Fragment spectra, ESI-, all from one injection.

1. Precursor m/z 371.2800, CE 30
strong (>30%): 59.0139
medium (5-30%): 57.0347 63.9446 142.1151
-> Ion formula C21H39O5-; adduct and structure open. Estimated probability 0.92. Observed at 2.8 min.
Fragment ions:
  m/z 57.0347 C3H5O-
  m/z 59.0139 C2H3O2-

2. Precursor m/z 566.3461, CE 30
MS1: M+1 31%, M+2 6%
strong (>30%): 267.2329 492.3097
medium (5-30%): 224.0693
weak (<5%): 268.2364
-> Ion formula C27H53NO9P-; adduct and structure open. Estimated probability 1.00. Observed at 2.9 min.
Fragment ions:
  m/z 224.0693 C7H15NO5P-
  m/z 267.2329 C17H31O2-
  m/z 492.3097 C24H47NO7P- loss of C3H6O2

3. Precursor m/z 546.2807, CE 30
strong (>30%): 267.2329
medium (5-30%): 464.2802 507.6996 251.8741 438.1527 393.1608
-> Ion C26H40ClF3N5O2-; neutral C26H41ClF3N5O2, RDBE 7; structure open. Observed at 2.8 min.
Fragment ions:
  m/z 267.2329 C17H31O2-
  m/z 393.1608 C23H25ClF3-
  m/z 464.2802 C24H39ClN5O2- loss of C2HF3

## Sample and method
MS platform: Thermo Orbitrap ID-X Tribrid
Method: negative mode lipidomics, C18
Run type: pooled QC
Sample: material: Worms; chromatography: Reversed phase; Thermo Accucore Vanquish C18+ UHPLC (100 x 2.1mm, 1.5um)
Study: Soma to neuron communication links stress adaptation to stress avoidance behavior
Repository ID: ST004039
